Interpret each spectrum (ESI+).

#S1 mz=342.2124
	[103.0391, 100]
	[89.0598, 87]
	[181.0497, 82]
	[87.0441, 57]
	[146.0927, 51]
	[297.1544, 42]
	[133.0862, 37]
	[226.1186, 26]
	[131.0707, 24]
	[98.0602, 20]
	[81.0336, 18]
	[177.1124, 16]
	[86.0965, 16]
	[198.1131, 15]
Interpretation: Fragment formulas: 297.1544 C12H25O8+, 181.0497 C9H9O4+, 133.0862 C6H13O3+, 103.0391 C4H7O3+, 89.0598 C4H9O2+, 87.0441 C4H7O2+. The ion is C14H32NO8+. It comes off at 117 s.

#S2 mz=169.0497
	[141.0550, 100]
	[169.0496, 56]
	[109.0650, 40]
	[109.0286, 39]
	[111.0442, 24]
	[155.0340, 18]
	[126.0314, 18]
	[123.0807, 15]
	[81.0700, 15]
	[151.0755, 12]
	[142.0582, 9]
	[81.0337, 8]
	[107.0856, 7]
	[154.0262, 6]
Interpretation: Ion C8H9O4+, likely [M+H]+ of C8H8O4; structure open. It comes off at 119 s.
Chance of each structure for C8H8O4 [M+H]+: 0.18 2,6-Dimethoxyquinone, COC1=CC(=O)C=C(OC)C1=O; 0.14 2,5-Dimethoxy-1,4-benzoquinone, COC1=CC(=O)C(OC)=CC1=O; 0.05 4,5-dimethoxycyclohexa-3,5-diene-1,2-dione, COC1=CC(=O)C(=O)C=C1OC; 0.04 3,5-dimethoxycyclohexa-3,5-diene-1,2-dione, COC1=CC(=O)C(=O)C(OC)=C1; 0.59 not listed

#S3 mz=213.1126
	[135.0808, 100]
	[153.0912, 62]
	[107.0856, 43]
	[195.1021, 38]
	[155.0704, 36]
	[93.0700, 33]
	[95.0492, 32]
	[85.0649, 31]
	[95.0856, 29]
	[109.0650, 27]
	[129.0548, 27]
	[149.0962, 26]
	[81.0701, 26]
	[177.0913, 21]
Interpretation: Assigned ions: 195.1021 C11H15O3+, 153.0912 C9H13O2+, 135.0808 C9H11O+, 107.0856 C8H11+. Level 4: C11H17O4+. It comes off at 120 s.

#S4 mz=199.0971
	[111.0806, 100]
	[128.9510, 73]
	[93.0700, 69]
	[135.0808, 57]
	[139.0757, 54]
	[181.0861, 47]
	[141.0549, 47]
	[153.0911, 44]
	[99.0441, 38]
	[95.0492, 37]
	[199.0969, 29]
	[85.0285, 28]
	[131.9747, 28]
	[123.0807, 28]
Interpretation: Main product ions: 135.0808 C9H11O+, 111.0806 C7H11O+, 93.0700 C7H9+. The ion is C10H15O4+. It comes off at 120 s.
Chance of each structure for C10H14O4 [M+H]+: 0.14 1-(2-methyl-5-oxooxolan-2-yl)pentane-1,4-dione, CC(=O)CCC(=O)C1(C)CCC(=O)O1; 0.86 not listed

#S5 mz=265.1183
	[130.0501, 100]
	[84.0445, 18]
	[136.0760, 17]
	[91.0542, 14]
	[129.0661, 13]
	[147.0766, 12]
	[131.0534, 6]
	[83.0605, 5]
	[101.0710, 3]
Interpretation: Phenylacetylglutamine, C13H16N2O4, [M+H]+, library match (level 2). SMILES N(C(=O)Cc1ccccc1)C(CCC(N)=O)C(=O)O. Compound class: Organic acids and derivatives / Carboxylic acids and derivatives. It comes off at 120 s.

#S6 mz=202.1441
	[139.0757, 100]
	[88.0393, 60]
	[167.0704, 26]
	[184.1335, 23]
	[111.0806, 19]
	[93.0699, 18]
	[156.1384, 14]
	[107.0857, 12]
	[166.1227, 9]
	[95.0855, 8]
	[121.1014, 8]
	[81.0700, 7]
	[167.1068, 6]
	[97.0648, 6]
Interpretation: Fragments: 184.1335 C10H18NO2+, 139.0757 C8H11O2+, 111.0806 C7H11O+, 88.0393 C3H6NO2+. Best ion formula, uncertain: C10H20NO3+. It comes off at 122 s.

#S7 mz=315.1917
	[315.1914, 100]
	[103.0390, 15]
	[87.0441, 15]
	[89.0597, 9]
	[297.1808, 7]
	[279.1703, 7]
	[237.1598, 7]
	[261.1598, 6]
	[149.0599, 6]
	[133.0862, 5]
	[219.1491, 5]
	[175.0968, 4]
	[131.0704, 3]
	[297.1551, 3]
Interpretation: Fragment formulas: 103.0390 C4H7O3+, 87.0441 C4H7O2+. Ion C15H27N2O5+, likely [M+H]+ of C15H26N2O5; structure open. It comes off at 122 s.

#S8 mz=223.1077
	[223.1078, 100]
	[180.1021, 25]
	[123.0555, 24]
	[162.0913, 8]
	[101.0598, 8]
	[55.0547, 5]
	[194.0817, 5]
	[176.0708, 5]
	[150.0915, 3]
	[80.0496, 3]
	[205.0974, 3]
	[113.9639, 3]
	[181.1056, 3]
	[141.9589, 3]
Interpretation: Fragment formulas: 194.0817 C10H12NO3+, 180.1021 C10H14NO2+, 162.0913 C10H12NO+, 123.0555 C6H7N2O+, 101.0598 C5H9O2+, 55.0547 C4H7+. The ion is C11H15N2O3+. It comes off at 122 s.

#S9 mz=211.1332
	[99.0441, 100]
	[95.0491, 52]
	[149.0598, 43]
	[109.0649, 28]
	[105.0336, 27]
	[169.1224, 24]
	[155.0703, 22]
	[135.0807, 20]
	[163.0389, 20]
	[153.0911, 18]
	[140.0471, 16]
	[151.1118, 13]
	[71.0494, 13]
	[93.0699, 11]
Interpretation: Assigned ions: 99.0441 C5H7O2+, 95.0491 C6H7O+. The ion is C12H19O3+. It comes off at 123 s.

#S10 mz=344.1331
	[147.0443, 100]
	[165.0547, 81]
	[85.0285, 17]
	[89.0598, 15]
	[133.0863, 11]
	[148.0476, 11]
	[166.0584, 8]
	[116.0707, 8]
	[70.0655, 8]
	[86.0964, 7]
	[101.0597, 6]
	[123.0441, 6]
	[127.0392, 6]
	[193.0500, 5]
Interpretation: Assigned ions: 165.0547 C9H9O3+, 147.0443 C9H7O2+, 89.0598 C4H9O2+, 85.0285 C4H5O2+. The ion is C15H22NO8+. Class: Organooxygen compounds. It comes off at 124 s.

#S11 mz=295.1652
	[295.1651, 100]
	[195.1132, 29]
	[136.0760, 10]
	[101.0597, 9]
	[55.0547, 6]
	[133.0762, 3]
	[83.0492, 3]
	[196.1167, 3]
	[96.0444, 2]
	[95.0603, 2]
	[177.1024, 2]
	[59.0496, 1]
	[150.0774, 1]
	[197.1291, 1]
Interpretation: Peaks explained: 195.1132 C10H15N2O2+, 136.0760 C8H10NO+. The ion is C15H23N2O4+. It comes off at 124 s.

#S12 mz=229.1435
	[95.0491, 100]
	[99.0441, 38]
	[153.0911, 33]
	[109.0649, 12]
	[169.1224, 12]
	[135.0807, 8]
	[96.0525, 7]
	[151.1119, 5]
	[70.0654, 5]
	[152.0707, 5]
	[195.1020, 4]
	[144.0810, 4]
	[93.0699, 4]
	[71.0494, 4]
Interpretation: Peaks explained: 169.1224 C10H17O2+, 153.0911 C9H13O2+, 135.0807 C9H11O+, 109.0649 C7H9O+, 99.0441 C5H7O2+, 95.0491 C6H7O+. Ion C12H21O4+, likely [M+H]+ of C12H20O4; structure open. It comes off at 125 s.

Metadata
Organism: Homo sapiens
Mass spectrometer: Q Exactive
Study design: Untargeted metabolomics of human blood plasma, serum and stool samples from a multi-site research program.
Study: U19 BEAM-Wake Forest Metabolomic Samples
Keywords: Serum, Plasma, Fecal
